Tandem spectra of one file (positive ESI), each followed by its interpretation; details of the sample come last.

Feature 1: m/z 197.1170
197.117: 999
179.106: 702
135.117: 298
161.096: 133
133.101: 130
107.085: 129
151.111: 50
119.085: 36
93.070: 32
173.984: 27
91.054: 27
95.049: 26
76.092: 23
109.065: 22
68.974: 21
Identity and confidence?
[M+H]+, C11H16O3, CC1(C)CC(O)CC2(C)OC(=O)C=C12, Loliolide [level 2]. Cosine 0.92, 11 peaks. It comes off at 668 s.
Peak assignments: 197.117 C11H17O3+ (precursor) | 179.106 C11H15O2+ (loss of H2O) | 161.096 C11H13O+ (loss of 2 H2O) | 151.111 C10H15O+ (loss of CH2O2) | 135.117 C10H15+ (loss of CH2O3) | 133.101 C10H13+ (loss of CH2O2 + H2O) | 119.085 C9H11+ (loss of C2H6O3) | 109.065 C7H9O+ (loss of C4H8O2) | 107.085 C8H11+ (loss of C3H6O3) | 95.049 C6H7O+ | 93.070 C7H9+ | 91.054 C7H7+

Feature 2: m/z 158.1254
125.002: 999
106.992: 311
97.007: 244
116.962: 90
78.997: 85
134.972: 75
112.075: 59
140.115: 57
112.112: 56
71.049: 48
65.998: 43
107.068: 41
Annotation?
Unknown. It comes off at 680 s.

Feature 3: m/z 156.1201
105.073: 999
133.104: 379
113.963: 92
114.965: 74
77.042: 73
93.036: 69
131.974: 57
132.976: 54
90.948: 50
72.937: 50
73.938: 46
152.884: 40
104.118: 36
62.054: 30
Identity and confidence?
Unknown. It comes off at 707 s.

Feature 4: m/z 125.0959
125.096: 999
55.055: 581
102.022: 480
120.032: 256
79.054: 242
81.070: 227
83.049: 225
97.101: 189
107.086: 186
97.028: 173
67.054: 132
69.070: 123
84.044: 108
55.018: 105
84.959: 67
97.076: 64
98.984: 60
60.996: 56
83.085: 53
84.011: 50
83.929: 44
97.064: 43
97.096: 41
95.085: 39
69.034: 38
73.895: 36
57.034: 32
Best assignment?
Composition C8H13O+; not identified further. Confidence 1.00. It comes off at 722 s.
Peak assignments: 125.096 C8H13O+ (precursor) | 107.086 C8H11+ (loss of H2O) | 97.101 C7H13+ (loss of CO) | 97.064 C6H9O+ (loss of C2H4) | 95.085 C7H11+ (loss of CH2O) | 83.085 C6H11+ (loss of C2H2O) | 83.049 C5H7O+ (loss of C3H6) | 81.070 C6H9+ (loss of C2H4O) | 79.054 C6H7+ (loss of C2H6O) | 69.070 C5H9+ (loss of C3H4O) | 69.034 C4H5O+ (loss of C4H8) | 67.054 C5H7+ (loss of C3H6O) | 57.034 C3H5O+ (loss of C5H8) | 55.055 C4H7+ (loss of C4H6O) | 55.018 C3H3O+ (loss of C5H10)

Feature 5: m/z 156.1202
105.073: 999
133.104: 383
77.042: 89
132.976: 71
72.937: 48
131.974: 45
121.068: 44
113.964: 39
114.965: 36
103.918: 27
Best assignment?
No confident match or formula. It comes off at 726 s.

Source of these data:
Organism: Homo sapiens
Preparation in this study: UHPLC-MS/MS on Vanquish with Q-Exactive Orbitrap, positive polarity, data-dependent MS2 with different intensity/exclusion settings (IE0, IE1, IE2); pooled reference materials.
Sample: material: serum (reference material SRM 909c); method: LC-MS/MS positive, data-dependent MS2 setting IE2
Study: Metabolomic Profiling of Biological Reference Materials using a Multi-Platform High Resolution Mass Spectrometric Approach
Keywords: Metabolomics, Biofluid
